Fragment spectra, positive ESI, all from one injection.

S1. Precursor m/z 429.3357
moz 81.0701, intensity 41, ion C6H9+ / moz 95.0856, intensity 52, ion C7H11+ / moz 107.0855, intensity 33, ion C8H11+ / moz 109.1013, intensity 38, ion C8H13+ / moz 119.0854, intensity 31, ion C9H11+ / moz 121.1012, intensity 31 / moz 133.1011, intensity 32 / moz 145.1012, intensity 30, ion C11H13+ / moz 147.1168, intensity 34, ion C11H15+ / moz 159.1170, intensity 40, ion C12H15+ / moz 161.1324, intensity 56, ion C12H17+ / moz 411.3263, intensity 100, ion C28H43O2+ loss of H2O / moz 412.3310, intensity 27 / moz 429.3352, intensity 34, ion C28H45O3+ precursor
Call: The ion is C28H45O3+. (p = 1.00). Retention 4.7 min.

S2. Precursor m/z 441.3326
moz 81.0701, intensity 46, ion C6H9+ / moz 95.0856, intensity 100, ion C7H11+ / moz 107.0856, intensity 56, ion C8H11+ / moz 109.1012, intensity 50, ion C8H13+ / moz 119.0856, intensity 55, ion C9H11+ / moz 121.1011, intensity 56 / moz 133.1012, intensity 50 / moz 147.1169, intensity 54, ion C11H15+ / moz 159.1168, intensity 50, ion C12H15+ / moz 163.1483, intensity 57, ion C12H19+ / moz 173.1326, intensity 43, ion C13H17+ / moz 175.1482, intensity 56, ion C13H19+ / moz 187.1483, intensity 43, ion C14H19+ / moz 423.3255, intensity 46
Call: Level 4: C24H44N2O5 | [M+H]+. Retention 4.8 min.

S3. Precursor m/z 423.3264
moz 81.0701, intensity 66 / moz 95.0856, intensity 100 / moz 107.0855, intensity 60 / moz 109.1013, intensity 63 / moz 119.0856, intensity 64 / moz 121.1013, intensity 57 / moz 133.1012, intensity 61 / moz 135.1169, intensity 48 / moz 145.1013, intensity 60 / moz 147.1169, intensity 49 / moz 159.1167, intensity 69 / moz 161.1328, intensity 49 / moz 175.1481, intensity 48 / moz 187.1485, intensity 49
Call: Not annotated. Retention 4.8 min.

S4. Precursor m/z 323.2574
moz 69.0702, intensity 42, ion C5H9+ / moz 81.0701, intensity 57, ion C6H9+ / moz 83.0857, intensity 41, ion C6H11+ / moz 93.0699, intensity 33, ion C7H9+ / moz 95.0856, intensity 73, ion C7H11+ / moz 107.0856, intensity 30, ion C8H11+ / moz 109.1013, intensity 45, ion C8H13+ / moz 121.1011, intensity 39 / moz 137.0961, intensity 69, ion C9H13O+ / moz 149.1326, intensity 50, ion C11H17+ / moz 165.0910, intensity 58, ion C10H13O2+ / moz 193.1225, intensity 35, ion C12H17O2+ / moz 305.2466, intensity 53, ion C20H33O2+ loss of H2O / moz 323.2574, intensity 100, ion C20H35O3+ precursor
Call: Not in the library, but it fragments like FA 20:4 offset by +18.0106 = +H2O. 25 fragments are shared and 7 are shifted. That gives C20H35O3+. Treat the relationship as a lead only. Retention 4.8 min.

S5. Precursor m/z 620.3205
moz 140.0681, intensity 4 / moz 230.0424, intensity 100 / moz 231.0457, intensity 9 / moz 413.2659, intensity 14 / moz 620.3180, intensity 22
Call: Unassigned. Retention 4.8 min.

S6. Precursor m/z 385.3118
moz 81.0700, intensity 21, ion C6H9+ / moz 95.0856, intensity 25, ion C7H11+ / moz 107.0857, intensity 23, ion C8H11+ / moz 109.1012, intensity 21, ion C8H13+ / moz 113.0962, intensity 28, ion C7H13O+ / moz 147.1170, intensity 24, ion C11H15+ / moz 159.1171, intensity 22, ion C12H15+ / moz 161.1321, intensity 19, ion C12H17+ / moz 187.1485, intensity 33, ion C14H19+ / moz 201.1638, intensity 25, ion C15H21+ / moz 241.1952, intensity 18, ion C18H25+ / moz 349.2892, intensity 21, ion C26H37+ loss of 2 H2O / moz 367.2996, intensity 100, ion C26H39O+ loss of H2O / moz 368.3040, intensity 33
Call: The ion is C26H41O2+. (p = 1.00). Retention 4.8 min.

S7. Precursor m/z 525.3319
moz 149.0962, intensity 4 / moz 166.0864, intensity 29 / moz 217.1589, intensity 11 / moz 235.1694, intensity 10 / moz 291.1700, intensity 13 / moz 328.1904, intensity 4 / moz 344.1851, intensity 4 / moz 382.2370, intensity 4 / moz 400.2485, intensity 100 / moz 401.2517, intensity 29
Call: No annotation. Retention 4.9 min.

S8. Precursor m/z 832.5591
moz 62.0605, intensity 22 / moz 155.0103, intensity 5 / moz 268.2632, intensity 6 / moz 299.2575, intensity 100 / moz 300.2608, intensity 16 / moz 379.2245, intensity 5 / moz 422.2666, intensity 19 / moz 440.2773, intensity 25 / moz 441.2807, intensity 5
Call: Unknown. Retention 5.0 min.

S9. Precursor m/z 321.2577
moz 81.0701, intensity 9, ion C6H9+ / moz 95.0856, intensity 12, ion C7H11+ / moz 105.0699, intensity 15, ion C8H9+ / moz 107.0856, intensity 8, ion C8H11+ / moz 109.1013, intensity 8, ion C8H13+ / moz 121.1013, intensity 10 / moz 131.0856, intensity 8, ion C10H11+ / moz 145.1013, intensity 7, ion C11H13+ / moz 159.1170, intensity 11, ion C12H15+ / moz 161.1326, intensity 7, ion C12H17+ / moz 217.1956, intensity 7, ion C16H25+ / moz 225.1638, intensity 7, ion C17H21+ loss of C7H12 / moz 265.1949, intensity 7, ion C20H25+ loss of C4H8 / moz 321.2578, intensity 100, ion C24H33+ precursor
Call: The ion is C24H33+. Another ion of the same compound would help confirm this. (p = 0.95). Retention 5.0 min.

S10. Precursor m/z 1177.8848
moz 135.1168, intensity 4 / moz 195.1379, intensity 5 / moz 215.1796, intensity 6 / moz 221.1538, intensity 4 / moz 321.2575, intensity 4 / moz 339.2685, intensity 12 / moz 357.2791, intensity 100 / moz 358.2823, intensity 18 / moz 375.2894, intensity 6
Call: No annotation. Retention 5.0 min.

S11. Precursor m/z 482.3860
moz 81.0701, intensity 15, ion C6H9+ / moz 95.0855, intensity 19, ion C7H11+ / moz 107.0856, intensity 12, ion C8H11+ / moz 109.1012, intensity 17, ion C8H13+ / moz 145.1012, intensity 13, ion C11H13+ / moz 149.0962, intensity 42, ion C10H13O+ / moz 159.1169, intensity 13, ion C12H15+ / moz 285.2420, intensity 18, ion C17H33O3+ / moz 311.2582, intensity 22, ion C19H35O3+ / moz 411.3256, intensity 100, ion C28H43O2+ loss of H9NO3 / moz 412.3290, intensity 33 / moz 429.3364, intensity 61, ion C28H45O3+ loss of 2 H2O + NH3 / moz 430.3401, intensity 21 / moz 465.2986, intensity 22
Call: The ion is C28H52NO5+. (p = 0.98). Retention 5.1 min.

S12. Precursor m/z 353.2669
moz 67.0545, intensity 12, ion C5H7+ / moz 81.0700, intensity 23, ion C6H9+ / moz 93.0700, intensity 15, ion C7H9+ / moz 95.0856, intensity 19, ion C7H11+ / moz 103.0754, intensity 11 / moz 107.0853, intensity 14, ion C8H11+ / moz 109.1013, intensity 20, ion C8H13+ / moz 121.1011, intensity 16 / moz 135.1167, intensity 10, ion C10H15+ / moz 145.1013, intensity 8, ion C11H13+ / moz 149.1319, intensity 11, ion C11H17+ / moz 159.1171, intensity 9, ion C12H15+ / moz 261.2208, intensity 11, ion C18H29O+ loss of C3H8O3 / moz 353.2656, intensity 100, ion C21H37O4+ precursor
Call: C21H36O4, seen as [M+H]+: MG 18:3. Retention 5.1 min.

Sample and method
Source: Mus musculus
Instrument: Q Exactive
Study design: Untargeted metabolomics of mice exposed to sleep disruption.
Preparation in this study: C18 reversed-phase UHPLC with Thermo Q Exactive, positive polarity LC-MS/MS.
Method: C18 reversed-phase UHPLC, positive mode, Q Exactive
Strain: C57BL/6N
Treatment: sleep disruption (group not specified)
Title: ONR MouseStudy
